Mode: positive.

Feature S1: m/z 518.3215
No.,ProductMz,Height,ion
1,104.1072,20,C5H14NO+
2,125.0005,5,C2H6O4P+
3,138.8728,4,
4,162.0313,4,
5,184.0728,100,C5H15NO4P+
6,185.0807,9,C9H13O4+
7,186.0754,4,
8,240.0957,5,
9,500.3090,6,C26H47NO6P+ (H2O lost)
10,518.3212,25,precursor
Assignment: Level 3: LPC 18:3 | C26H48NO7P | [M+H]+. Observed at 486 s.

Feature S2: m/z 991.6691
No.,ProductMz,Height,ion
1,104.1066,23,C5H14NO+
2,129.1004,5,
3,130.0665,10,
4,136.0791,8,
5,184.0719,41,C5H15NO4P+
6,478.3276,10,
7,496.3378,100,
8,497.3426,27,
9,498.3455,6,
10,991.6754,11,precursor
Assignment: The ion is C48H101N2O14P2+. (p = 0.98). Observed at 523 s.

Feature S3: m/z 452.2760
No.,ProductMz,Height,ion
1,95.0868,7,C7H11+
2,121.0995,9,
3,135.1149,9,
4,151.1465,6,
5,155.0099,9,C3H8O5P+
6,160.0502,6,
7,280.2651,36,C18H34NO+ (C3H9O6P lost)
8,311.2578,100,C19H35O3+ (C2H8NO4P lost)
9,312.2618,31,
10,313.2640,9,
Assignment: The ion is C21H43NO7P+. Class: Glycerophospholipids. (p = 0.97). Observed at 489 s.

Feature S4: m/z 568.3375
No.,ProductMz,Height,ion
1,104.1059,22,C5H14NO+
2,105.1048,5,
3,125.0010,11,C2H6O4P+
4,166.0605,6,
5,184.0732,100,C5H15NO4P+
6,185.0747,12,
7,258.1068,6,
8,385.2705,13,
9,507.2441,6,
10,568.3355,11,precursor
Assignment: lysophosphatidylcholine; LPC 22:6; C30H50NO7P; [M+H]+. Double-bond position and branching are not determined. Observed at 515 s.

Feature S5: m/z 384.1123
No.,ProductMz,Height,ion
1,110.0714,6,
2,136.0598,14,C4H10NO4+
3,162.0752,31,C6H12NO4+
4,188.0579,8,
5,192.0513,10,
6,206.0693,7,C13H8N3+ (CH10N2O8 lost)
7,234.0594,22,C8H12NO7+ (C6H6N4O lost)
8,239.1446,6,
9,252.0718,100,C9H10N5O4+ (C5H8O4 lost)
10,253.0739,10,
Assignment: Tentative: S-N6-succinyladenosine (C14H17N5O8, [M+H]+), O=C(O)CC(Nc1ncnc2c1ncn2C1OC(CO)C(O)C1O)C(=O)O, or a close isomer. (Nucleosides, nucleotides, and analogues > Purine nucleosides). Observed at 41 s.

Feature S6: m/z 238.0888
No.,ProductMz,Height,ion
1,107.0863,42,C8H11+ (C4H5NO2S lost)
2,119.0857,37,C9H11+ (C3H5NO2S lost)
3,134.0959,100,C9H12N+ (C3H4O2S lost)
4,145.0873,63,
5,146.0932,26,
6,149.0417,43,C9H9S+ (C3H7NO2 lost)
7,151.0568,22,C9H11S+ (C3H5NO2 lost)
8,158.0938,35,
9,175.0603,28,
10,192.0844,39,C11H14NS+ (CH2O2 lost)
Assignment: C12H16NO2S+; most likely C12H15NO2S as [M+H]+. No structure assigned. Class: Carboxylic acids and derivatives. (p = 0.94). Observed at 251 s.
Ranked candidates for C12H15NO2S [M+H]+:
  2-(3,4-dimethylphenyl)-1,3-thiazolidine-4-carboxylic acid, Cc1ccc(C2NC(C(=O)O)CS2)cc1C (0.16)
  2-(3,5-dimethylphenyl)-1,3-thiazolidine-4-carboxylic acid, Cc1cc(C)cc(C2NC(C(=O)O)CS2)c1 (0.16)
  other (0.68)

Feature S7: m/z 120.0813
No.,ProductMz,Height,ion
1,91.0525,4,
2,92.0566,6,
3,102.0474,12,
4,103.0542,100,C8H7+ (NH3 lost)
5,104.0573,8,
6,105.0572,9,
7,106.0584,5,
8,117.0567,5,
9,118.0659,10,
10,120.0796,34,
Assignment: The ion is C8H10N+. (p = 1.00). Observed at 32 s.

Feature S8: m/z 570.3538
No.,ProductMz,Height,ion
1,104.1065,28,C5H14NO+
2,124.9993,22,C2H6O4P+
3,155.0112,25,
4,161.1360,12,
5,184.0718,94,C5H15NO4P+
6,185.0796,16,C9H13O4+
7,293.2057,12,
8,313.2716,100,C19H37O3+
9,555.9261,12,
10,570.3541,22,precursor
Assignment: LPC 22:5, C30H52NO7P, [M+H]+; lysophosphatidylcholine by its class-specific fragments. Observed at 527 s.

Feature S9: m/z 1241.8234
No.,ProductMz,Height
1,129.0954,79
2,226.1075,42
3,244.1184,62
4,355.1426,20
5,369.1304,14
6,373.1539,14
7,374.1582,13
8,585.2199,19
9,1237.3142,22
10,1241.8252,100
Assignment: No annotation. Observed at 217 s.

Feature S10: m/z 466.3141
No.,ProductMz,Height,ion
1,158.0800,31,C7H12NO3+
2,199.1462,34,C15H19+
3,209.1300,36,
4,227.1410,30,C16H19O+
5,229.1557,26,
6,319.2410,50,C24H31+ (C2H13NO6 lost)
7,320.2441,27,C16H34NO5+ (C10H10O lost)
8,337.2524,93,C24H33O+ (C2H11NO5 lost)
9,412.2830,100,C26H38NO3+ (3 H2O lost)
10,413.2866,35,
Assignment: Level 3: C26H43NO6 | [M+H]+ | glycocholic acid or isomer | C1C(O)CCC2(C)C1CC(O)C1C2CC(O)C2(C)C(C(C)CCC(=O)NCC(=O)O)CCC12 Could also be glycohyocholic acid (CC(CCC(=O)NCC(=O)O)C1CCC2C3C(O)C(O)C4CC(O)CCC4(C)C3CCC12C). Observed at 374 s.

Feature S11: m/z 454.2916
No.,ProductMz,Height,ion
1,155.0086,4,
2,173.0192,3,
3,216.0622,3,
4,239.2334,3,
5,282.2779,21,C18H36NO+ (C3H9O6P lost)
6,283.2828,3,
7,313.2727,100,C19H37O3+ (C2H8NO4P lost)
8,314.2752,17,
9,315.2792,4,
10,393.2375,2,
Assignment: Fragments are those of a lysophosphatidylethanolamine. Mass fits LPE 16:0, C21H44NO7P, as [M+H]+. Branching and the place of the chain on the backbone are not determined. Observed at 518 s.

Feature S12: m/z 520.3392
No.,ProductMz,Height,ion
1,104.1064,21,C5H14NO+
2,125.0000,8,C2H6O4P+
3,166.0623,3,
4,184.0732,100,C5H15NO4P+
5,185.0756,8,
6,258.1085,3,
7,337.2722,4,C21H37O3+ (C5H14NO4P lost)
8,502.3271,6,C26H49NO6P+ (H2O lost)
9,503.3313,2,
10,520.3369,13,precursor
Assignment: [M+H]+ of LPC 18:2, C26H50NO7P (rule-based lipid annotation). Double-bond position and branching are not determined. Observed at 511 s.

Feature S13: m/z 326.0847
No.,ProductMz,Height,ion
1,209.0626,12,
2,223.0787,7,
3,244.0311,23,C14H8ClFN+ (C4H6N2 lost)
4,249.0820,17,C16H10FN2+ (C2H4ClN lost)
5,250.0890,13,
6,285.0579,15,C16H11ClFN2+ (C2H3N lost)
7,290.1084,15,C18H13FN3+ (HCl lost)
8,291.1159,95,
9,292.1177,14,
10,326.0848,100,precursor
Assignment: [M+H]+, C18H13ClFN3, Cc1ncc2n1-c1ccc(Cl)cc1C(c1ccccc1F)=NC2, Midazolam [level 2]. Observed at 300 s.

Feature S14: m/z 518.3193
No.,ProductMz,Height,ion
1,104.1067,23,C5H14NO+
2,146.9808,28,C2H5NaO4P+
3,184.0739,7,
4,313.2726,24,C19H37O3+
5,314.2788,5,
6,459.2473,100,C21H41NaO7P+ (C3H9N lost)
7,460.2509,24,
8,461.2523,5,
9,478.3271,5,
10,518.3211,11,precursor
Assignment: [M+Na]+ of LPC 16:0, C24H50NO7P. (p = 0.94). Observed at 522 s.

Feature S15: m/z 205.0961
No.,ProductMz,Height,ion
1,115.0543,32,C9H7+ (C2H6N2O2 lost)
2,117.0575,22,
3,118.0647,73,C8H8N+ (C3H5NO2 lost)
4,130.0642,19,C9H8N+ indolylmethyl (quinolinium)
5,132.0800,32,C9H10N+ (C2H3NO2 lost)
6,142.0650,23,C10H8N+ (CH5NO2 lost)
7,143.0729,52,
8,144.0797,37,C10H10N+ (CH3NO2 lost)
9,146.0595,100,C9H8NO+ (C2H5NO lost)
10,170.0587,20,C11H8NO+ (H2O + NH3 lost)
Assignment: Putatively Tryptophan (C11H12N2O2, [M+H]+): NC(Cc1c[nH]c2ccccc12)C(=O)O. Compound class: Indoles and derivatives. Observed at 42 s.

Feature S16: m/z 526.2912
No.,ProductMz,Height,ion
1,91.0535,13,C7H7+
2,95.0864,24,C7H11+
3,108.0516,10,
4,131.0852,16,C10H11+
5,145.0985,10,
6,161.1323,13,C12H17+
7,228.0255,11,C5H11NO7P+
8,381.6937,10,
9,385.2721,100,C25H37O3+ (C2H8NO4P lost)
10,386.2783,45,
Assignment: [M+H]+ of LPE 22:6, C27H44NO7P (rule-based lipid annotation). Double-bond position and branching are not determined. Observed at 506 s.

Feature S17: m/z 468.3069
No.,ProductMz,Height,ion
1,104.1065,20,C5H14NO+
2,124.9984,10,C2H6O4P+
3,163.0173,4,
4,184.0733,100,C5H15NO4P+
5,185.0761,6,
6,258.1145,4,
7,266.8844,4,
8,285.2420,7,C17H33O3+ (C5H14NO4P lost)
9,450.2929,5,
10,468.3052,10,precursor
Assignment: [M+H]+ of LPC 14:0, C22H46NO7P (rule-based lipid annotation). Observed at 478 s.

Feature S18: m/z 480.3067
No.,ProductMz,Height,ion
1,107.0850,4,C8H11+
2,109.0990,5,
3,121.1026,4,
4,135.1168,13,C10H15+
5,149.1322,9,C11H17+
6,163.1470,5,C12H19+
7,265.2519,6,C18H33O+
8,308.2947,9,C20H38NO+ (C3H9O6P lost)
9,339.2888,100,C21H39O3+ (C2H8NO4P lost)
10,340.2927,24,
Assignment: Level 3: LPE 18:1 | C23H46NO7P | [M+H]+. The chain is known only by its carbons and double bonds. Observed at 526 s.

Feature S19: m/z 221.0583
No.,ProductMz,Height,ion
1,107.0598,29,C6H7N2+ (C4H3ClN2 lost)
2,108.0677,75,
3,120.0796,13,
4,159.0778,14,
5,169.0645,16,
6,173.1251,11,
7,185.0811,87,C10H9N4+ (HCl lost)
8,186.0887,100,
9,187.0905,20,
10,221.0593,18,precursor
Assignment: Tentative composition C10H10ClN4+. (p = 0.81). Observed at 33 s.

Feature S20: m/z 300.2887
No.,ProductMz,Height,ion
1,100.0752,100,C5H10NO+
2,189.8720,11,
3,207.8745,14,
4,233.9041,15,
5,240.2642,14,
6,254.2864,13,
7,256.0233,10,
8,282.2791,24,C18H36NO+ (H2O lost)
9,284.2903,25,
10,300.2877,91,precursor
Assignment: The ion is C18H38NO2+. (p = 0.99). Observed at 501 s.

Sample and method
Sample origin: Homo sapiens
MS platform: maXis
Material: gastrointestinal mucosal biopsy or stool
Method: aqueous extract, maXis
Data set: Human dataset
